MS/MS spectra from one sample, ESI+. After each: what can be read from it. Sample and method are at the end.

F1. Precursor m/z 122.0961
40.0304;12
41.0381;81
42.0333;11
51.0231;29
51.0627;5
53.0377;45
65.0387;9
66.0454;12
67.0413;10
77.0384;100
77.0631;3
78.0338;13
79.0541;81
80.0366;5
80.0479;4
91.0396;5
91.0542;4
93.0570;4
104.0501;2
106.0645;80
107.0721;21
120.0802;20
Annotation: C8H12N+; most likely C8H11N as [M+H]+. No structure assigned. (p = 0.99). tR 854 s.
Candidates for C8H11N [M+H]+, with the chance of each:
  2,4,6-Trimethylpyridine, Cc1cc(C)nc(C)c1 (28%)
  2,3,6-trimethylpyridine, Cc1ccc(C)c(C)n1 (6%)
  2,3,5-Trimethylpyridine, Cc1cnc(C)c(C)c1 (4%)
  not listed (62%)
Annotated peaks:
  107.0721: C7H9N+•
  106.0645: C7H8N+ loss of CH4
  91.0542: C7H7+ loss of CH5N
  79.0541: C6H7+ loss of C2H5N
  78.0338: C5H4N+ loss of C3H8
  77.0384: C6H5+ loss of C2H7N
  65.0387: C5H5+ loss of C3H7N
  53.0377: C4H5+ loss of C4H7N
  51.0231: C4H3+ loss of C4H9N
  42.0333: C2H4N+ loss of C6H8
  41.0381: C3H5+ loss of C5H7N

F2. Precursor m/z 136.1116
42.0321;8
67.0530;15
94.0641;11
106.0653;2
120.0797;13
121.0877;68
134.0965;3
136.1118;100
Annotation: Composition C9H14N+; not identified further. (p = 1.00). tR 855 s.
Annotated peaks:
  136.1118: precursor
  121.0877: C8H11N+•
  120.0797: C8H10N+ loss of CH4
  94.0641: C6H8N+ loss of C3H6

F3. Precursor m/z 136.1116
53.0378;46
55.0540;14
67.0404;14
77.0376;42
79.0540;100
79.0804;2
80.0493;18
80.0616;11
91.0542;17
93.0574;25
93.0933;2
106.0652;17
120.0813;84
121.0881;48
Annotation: Composition C9H14N+; not identified further. (p = 1.00). tR 855 s.
Annotated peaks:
  121.0881: C8H11N+•
  120.0813: C8H10N+ loss of CH4
  106.0652: C7H8N+ loss of C2H6
  93.0574: C6H7N+•
  91.0542: C7H7+ loss of C2H7N
  80.0493: C5H6N+ loss of C4H8
  79.0540: C6H7+ loss of C3H7N
  77.0376: C6H5+ loss of C3H9N
  55.0540: C4H7+ loss of C5H7N
  53.0378: C4H5+ loss of C5H9N

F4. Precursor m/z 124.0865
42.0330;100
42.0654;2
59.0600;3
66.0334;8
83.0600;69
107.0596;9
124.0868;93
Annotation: Composition C6H10N3+; not identified further. (p = 1.00). tR 855 s.
Annotated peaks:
  124.0868: precursor
  107.0596: C6H7N2+ loss of NH3
  83.0600: C4H7N2+ loss of C2H3N
  66.0334: C4H4N+ loss of C2H6N2
  42.0330: C2H4N+ loss of C4H6N2

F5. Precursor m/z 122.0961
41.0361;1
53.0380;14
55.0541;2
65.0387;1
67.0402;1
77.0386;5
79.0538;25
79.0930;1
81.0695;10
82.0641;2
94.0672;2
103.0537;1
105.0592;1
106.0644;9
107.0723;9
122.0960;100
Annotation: Composition C8H12N+; not identified further. Class: Pyridines and derivatives. (p = 1.00). tR 855 s.
Annotated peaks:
  122.0960: precursor
  107.0723: C7H9N+•
  106.0644: C7H8N+ loss of CH4
  82.0641: C5H8N+ loss of C3H4
  81.0695: C6H9+ loss of C2H3N
  79.0538: C6H7+ loss of C2H5N
  77.0386: C6H5+ loss of C2H7N
  65.0387: C5H5+ loss of C3H7N
  55.0541: C4H7+ loss of C4H5N
  53.0380: C4H5+ loss of C4H7N

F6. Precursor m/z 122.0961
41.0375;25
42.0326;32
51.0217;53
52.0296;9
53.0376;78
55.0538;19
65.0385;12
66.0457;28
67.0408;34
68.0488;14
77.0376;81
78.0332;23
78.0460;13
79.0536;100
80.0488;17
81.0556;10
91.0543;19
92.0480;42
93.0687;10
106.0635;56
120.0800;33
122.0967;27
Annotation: Composition C8H12N+; not identified further. Class: Pyridines and derivatives. (p = 1.00). tR 856 s.
Annotated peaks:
  122.0967: precursor
  93.0687: C7H9+ loss of CH3N
  91.0543: C7H7+ loss of CH5N
  80.0488: C5H6N+ loss of C3H6
  79.0536: C6H7+ loss of C2H5N
  78.0460: C6H6+•
  78.0332: C5H4N+ loss of C3H8
  77.0376: C6H5+ loss of C2H7N
  68.0488: C4H6N+ loss of C4H6
  65.0385: C5H5+ loss of C3H7N
  55.0538: C4H7+ loss of C4H5N
  53.0376: C4H5+ loss of C4H7N
  41.0375: C3H5+ loss of C5H7N

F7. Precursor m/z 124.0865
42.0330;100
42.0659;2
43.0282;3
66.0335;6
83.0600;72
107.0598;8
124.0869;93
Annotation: Composition C6H10N3+; not identified further. (p = 1.00). tR 857 s.
Annotated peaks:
  124.0869: precursor
  107.0598: C6H7N2+ loss of NH3
  83.0600: C4H7N2+ loss of C2H3N
  66.0335: C4H4N+ loss of C2H6N2
  42.0330: C2H4N+ loss of C4H6N2

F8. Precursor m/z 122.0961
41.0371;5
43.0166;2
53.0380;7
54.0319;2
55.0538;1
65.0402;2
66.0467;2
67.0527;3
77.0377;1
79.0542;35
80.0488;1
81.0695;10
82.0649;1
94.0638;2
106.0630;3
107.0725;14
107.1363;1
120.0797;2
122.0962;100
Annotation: C8H12N+; most likely C8H11N as [M+H]+. No structure assigned. (p = 0.97). tR 860 s.
Candidates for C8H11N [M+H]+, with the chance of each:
  2,4,6-Trimethylpyridine, Cc1cc(C)nc(C)c1 (48%)
  2,3,6-trimethylpyridine, Cc1ccc(C)c(C)n1 (6%)
  not listed (46%)
Annotated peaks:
  122.0962: precursor
  107.0725: C7H9N+•
  81.0695: C6H9+ loss of C2H3N
  79.0542: C6H7+ loss of C2H5N
  53.0380: C4H5+ loss of C4H7N

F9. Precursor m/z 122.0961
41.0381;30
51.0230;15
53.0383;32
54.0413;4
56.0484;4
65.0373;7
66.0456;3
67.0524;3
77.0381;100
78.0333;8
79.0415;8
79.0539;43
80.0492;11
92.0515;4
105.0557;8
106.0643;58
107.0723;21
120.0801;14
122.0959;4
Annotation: C8H12N+; most likely C8H11N as [M+H]+. No structure assigned. (p = 0.99). tR 860 s.
Candidates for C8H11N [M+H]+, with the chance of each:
  2,4,6-Trimethylpyridine, Cc1cc(C)nc(C)c1 (28%)
  2,3,6-trimethylpyridine, Cc1ccc(C)c(C)n1 (6%)
  2,3,5-Trimethylpyridine, Cc1cnc(C)c(C)c1 (4%)
  not listed (62%)
Annotated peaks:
  122.0959: precursor
  107.0723: C7H9N+•
  106.0643: C7H8N+ loss of CH4
  80.0492: C5H6N+ loss of C3H6
  79.0539: C6H7+ loss of C2H5N
  78.0333: C5H4N+ loss of C3H8
  77.0381: C6H5+ loss of C2H7N
  53.0383: C4H5+ loss of C4H7N
  51.0230: C4H3+ loss of C4H9N
  41.0381: C3H5+ loss of C5H7N

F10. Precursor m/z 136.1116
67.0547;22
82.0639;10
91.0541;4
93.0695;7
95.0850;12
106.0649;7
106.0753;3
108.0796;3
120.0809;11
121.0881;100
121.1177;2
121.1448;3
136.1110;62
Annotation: Composition C9H14N+; not identified further. (p = 1.00). tR 860 s.
Annotated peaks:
  136.1110: precursor
  121.0881: C8H11N+•
  120.0809: C8H10N+ loss of CH4
  106.0649: C7H8N+ loss of C2H6
  95.0850: C7H11+ loss of C2H3N
  93.0695: C7H9+ loss of C2H5N
  91.0541: C7H7+ loss of C2H7N
  82.0639: C5H8N+ loss of C4H6
  67.0547: C5H7+ loss of C4H7N

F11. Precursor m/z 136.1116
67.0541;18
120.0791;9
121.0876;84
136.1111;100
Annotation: Composition C9H14N+; not identified further. (p = 1.00). tR 862 s.
Annotated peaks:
  136.1111: precursor
  121.0876: C8H11N+•
  67.0541: C5H7+ loss of C4H7N

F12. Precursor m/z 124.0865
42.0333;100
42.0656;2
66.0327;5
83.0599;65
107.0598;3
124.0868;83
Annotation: Composition C6H10N3+; not identified further. (p = 0.98). tR 863 s.
Annotated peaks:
  124.0868: precursor
  83.0599: C4H7N2+ loss of C2H3N
  66.0327: C4H4N+ loss of C2H6N2
  42.0333: C2H4N+ loss of C4H6N2

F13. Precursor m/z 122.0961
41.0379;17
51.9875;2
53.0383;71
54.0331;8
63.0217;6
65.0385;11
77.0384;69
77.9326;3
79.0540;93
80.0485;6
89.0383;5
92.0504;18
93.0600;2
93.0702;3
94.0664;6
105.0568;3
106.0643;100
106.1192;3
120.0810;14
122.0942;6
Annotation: Composition C8H12N+; not identified further. Class: Pyridines and derivatives. (p = 1.00). tR 863 s.
Annotated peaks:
  106.0643: C7H8N+ loss of CH4
  80.0485: C5H6N+ loss of C3H6
  79.0540: C6H7+ loss of C2H5N
  77.0384: C6H5+ loss of C2H7N
  65.0385: C5H5+ loss of C3H7N
  54.0331: C3H4N+ loss of C5H8
  53.0383: C4H5+ loss of C4H7N
  41.0379: C3H5+ loss of C5H7N

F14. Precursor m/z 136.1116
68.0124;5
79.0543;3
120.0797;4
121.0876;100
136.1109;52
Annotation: Composition C9H14N+; not identified further. (p = 1.00). tR 863 s.
Annotated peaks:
  136.1109: precursor
  121.0876: C8H11N+•
  120.0797: C8H10N+ loss of CH4

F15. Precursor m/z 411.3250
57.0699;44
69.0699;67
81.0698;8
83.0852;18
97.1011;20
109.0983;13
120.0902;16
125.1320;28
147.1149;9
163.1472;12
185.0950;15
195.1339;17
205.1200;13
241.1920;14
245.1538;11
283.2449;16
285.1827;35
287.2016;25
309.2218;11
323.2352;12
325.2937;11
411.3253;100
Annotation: Composition C28H43O2+; not identified further. (p = 0.96). tR 864 s.
Annotated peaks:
  411.3253: precursor
  323.2352: C23H31O+ loss of C5H12O
  309.2218: C22H29O+ loss of C6H14O
  245.1538: C16H21O2+ loss of C12H22
  185.0950: C13H13O+
  163.1472: C12H19+
  125.1320: C9H17+
  97.1011: C7H13+
  83.0852: C6H11+
  81.0698: C6H9+
  69.0699: C5H9+
  57.0699: C4H9+

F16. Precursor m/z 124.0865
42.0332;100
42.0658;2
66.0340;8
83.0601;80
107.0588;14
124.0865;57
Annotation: Composition C6H10N3+; not identified further. (p = 1.00). tR 865 s.
Annotated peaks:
  124.0865: precursor
  83.0601: C4H7N2+ loss of C2H3N
  66.0340: C4H4N+ loss of C2H6N2
  42.0332: C2H4N+ loss of C4H6N2

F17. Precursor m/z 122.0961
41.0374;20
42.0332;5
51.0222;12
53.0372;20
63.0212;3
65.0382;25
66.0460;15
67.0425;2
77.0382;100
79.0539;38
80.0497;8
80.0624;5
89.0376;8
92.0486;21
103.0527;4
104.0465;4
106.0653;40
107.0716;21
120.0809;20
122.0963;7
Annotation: C8H12N+; most likely C8H11N as [M+H]+. No structure assigned. Class: Pyridines and derivatives. (p = 0.99). tR 866 s.
Candidates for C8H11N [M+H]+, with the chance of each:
  2,4,6-Trimethylpyridine, Cc1cc(C)nc(C)c1 (28%)
  2,3,6-trimethylpyridine, Cc1ccc(C)c(C)n1 (6%)
  2,3,5-Trimethylpyridine, Cc1cnc(C)c(C)c1 (4%)
  not listed (62%)
Annotated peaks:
  122.0963: precursor
  106.0653: C7H8N+ loss of CH4
  92.0486: C6H6N+ loss of C2H6
  80.0497: C5H6N+ loss of C3H6
  79.0539: C6H7+ loss of C2H5N
  77.0382: C6H5+ loss of C2H7N
  65.0382: C5H5+ loss of C3H7N
  51.0222: C4H3+ loss of C4H9N
  42.0332: C2H4N+ loss of C6H8

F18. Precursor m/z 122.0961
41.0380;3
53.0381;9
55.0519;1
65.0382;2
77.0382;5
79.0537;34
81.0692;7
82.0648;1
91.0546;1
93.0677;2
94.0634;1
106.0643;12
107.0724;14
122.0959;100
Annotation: C8H12N+; most likely C8H11N as [M+H]+. No structure assigned. (p = 0.99). tR 867 s.
Candidates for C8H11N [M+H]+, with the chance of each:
  2,4,6-Trimethylpyridine, Cc1cc(C)nc(C)c1 (48%)
  2,3,6-trimethylpyridine, Cc1ccc(C)c(C)n1 (6%)
  not listed (46%)
Annotated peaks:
  122.0959: precursor
  107.0724: C7H9N+•
  106.0643: C7H8N+ loss of CH4
  91.0546: C7H7+ loss of CH5N
  81.0692: C6H9+ loss of C2H3N
  79.0537: C6H7+ loss of C2H5N
  77.0382: C6H5+ loss of C2H7N
  65.0382: C5H5+ loss of C3H7N
  53.0381: C4H5+ loss of C4H7N
  41.0380: C3H5+ loss of C5H7N

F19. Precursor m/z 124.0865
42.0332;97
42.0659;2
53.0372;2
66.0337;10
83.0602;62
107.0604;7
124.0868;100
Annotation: Composition C6H10N3+; not identified further. (p = 1.00). tR 867 s.
Annotated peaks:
  124.0868: precursor
  107.0604: C6H7N2+ loss of NH3
  83.0602: C4H7N2+ loss of C2H3N
  66.0337: C4H4N+ loss of C2H6N2
  42.0332: C2H4N+ loss of C4H6N2

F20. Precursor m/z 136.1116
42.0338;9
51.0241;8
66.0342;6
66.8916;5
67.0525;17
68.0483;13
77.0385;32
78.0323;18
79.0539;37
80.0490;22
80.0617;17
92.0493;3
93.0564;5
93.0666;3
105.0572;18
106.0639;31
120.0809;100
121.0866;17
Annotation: Composition C9H14N+; not identified further. (p = 1.00). tR 869 s.
Annotated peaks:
  120.0809: C8H10N+ loss of CH4
  106.0639: C7H8N+ loss of C2H6
  80.0490: C5H6N+ loss of C4H8
  79.0539: C6H7+ loss of C3H7N
  77.0385: C6H5+ loss of C3H9N
  68.0483: C4H6N+ loss of C5H8
  66.0342: C4H4N+ loss of C5H10
  42.0338: C2H4N+ loss of C7H10

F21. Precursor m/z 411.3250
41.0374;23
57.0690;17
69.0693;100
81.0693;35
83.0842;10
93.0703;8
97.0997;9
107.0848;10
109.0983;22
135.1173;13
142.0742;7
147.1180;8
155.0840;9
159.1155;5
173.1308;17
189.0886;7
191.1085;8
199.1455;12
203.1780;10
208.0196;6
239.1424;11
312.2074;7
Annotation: Composition C28H43O2+; not identified further. (p = 0.94). tR 869 s.
Annotated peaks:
  239.1424: C17H19O+ loss of C11H24O
  203.1780: C15H23+
  159.1155: C12H15+
  135.1173: C10H15+
  107.0848: C8H11+
  93.0703: C7H9+
  81.0693: C6H9+
  69.0693: C5H9+
  57.0690: C4H9+

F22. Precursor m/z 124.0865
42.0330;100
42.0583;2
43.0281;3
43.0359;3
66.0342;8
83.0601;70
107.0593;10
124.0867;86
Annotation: Composition C6H10N3+; not identified further. (p = 1.00). tR 870 s.
Annotated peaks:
  124.0867: precursor
  107.0593: C6H7N2+ loss of NH3
  83.0601: C4H7N2+ loss of C2H3N
  66.0342: C4H4N+ loss of C2H6N2
  42.0330: C2H4N+ loss of C4H6N2

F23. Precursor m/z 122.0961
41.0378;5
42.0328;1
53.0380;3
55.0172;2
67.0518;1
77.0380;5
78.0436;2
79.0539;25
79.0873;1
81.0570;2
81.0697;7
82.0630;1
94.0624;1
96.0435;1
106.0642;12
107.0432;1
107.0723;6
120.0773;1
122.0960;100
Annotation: C8H12N+; most likely C8H11N as [M+H]+. No structure assigned. Class: Pyridines and derivatives. (p = 0.98). tR 870 s.
Candidates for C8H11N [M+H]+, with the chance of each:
  2,4,6-Trimethylpyridine, Cc1cc(C)nc(C)c1 (48%)
  2,3,6-trimethylpyridine, Cc1ccc(C)c(C)n1 (6%)
  not listed (46%)
Annotated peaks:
  122.0960: precursor
  107.0723: C7H9N+•
  106.0642: C7H8N+ loss of CH4
  81.0697: C6H9+ loss of C2H3N
  79.0539: C6H7+ loss of C2H5N
  77.0380: C6H5+ loss of C2H7N
  53.0380: C4H5+ loss of C4H7N
  41.0378: C3H5+ loss of C5H7N

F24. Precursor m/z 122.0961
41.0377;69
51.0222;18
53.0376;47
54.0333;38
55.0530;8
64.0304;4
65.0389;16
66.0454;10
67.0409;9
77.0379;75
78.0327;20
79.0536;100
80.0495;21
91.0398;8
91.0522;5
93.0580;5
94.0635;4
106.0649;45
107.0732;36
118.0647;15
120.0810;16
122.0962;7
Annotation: C8H12N+; most likely C8H11N as [M+H]+. No structure assigned. Class: Pyridines and derivatives. (p = 0.98). tR 870 s.
Candidates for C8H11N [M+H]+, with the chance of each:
  2,4,6-Trimethylpyridine, Cc1cc(C)nc(C)c1 (28%)
  2,3,6-trimethylpyridine, Cc1ccc(C)c(C)n1 (6%)
  2,3,5-Trimethylpyridine, Cc1cnc(C)c(C)c1 (4%)
  not listed (62%)
Annotated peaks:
  122.0962: precursor
  107.0732: C7H9N+•
  106.0649: C7H8N+ loss of CH4
  80.0495: C5H6N+ loss of C3H6
  79.0536: C6H7+ loss of C2H5N
  78.0327: C5H4N+ loss of C3H8
  77.0379: C6H5+ loss of C2H7N
  65.0389: C5H5+ loss of C3H7N
  54.0333: C3H4N+ loss of C5H8
  53.0376: C4H5+ loss of C4H7N
  51.0222: C4H3+ loss of C4H9N
  41.0377: C3H5+ loss of C5H7N

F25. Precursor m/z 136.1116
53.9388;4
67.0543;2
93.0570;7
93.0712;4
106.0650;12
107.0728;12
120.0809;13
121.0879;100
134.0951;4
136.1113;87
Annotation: Composition C9H14N+; not identified further. (p = 1.00). tR 870 s.
Annotated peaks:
  136.1113: precursor
  121.0879: C8H11N+•
  120.0809: C8H10N+ loss of CH4
  107.0728: C7H9N+•
  106.0650: C7H8N+ loss of C2H6

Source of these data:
Organism or sample type: Aspergillus section Flavi
Acquired on: Agilent Quadrupole Time-of-Flight LC/MS
Time: 7 days
Medium: Czapek yeast agar (CYA)
Material: agar culture plugs
Extract: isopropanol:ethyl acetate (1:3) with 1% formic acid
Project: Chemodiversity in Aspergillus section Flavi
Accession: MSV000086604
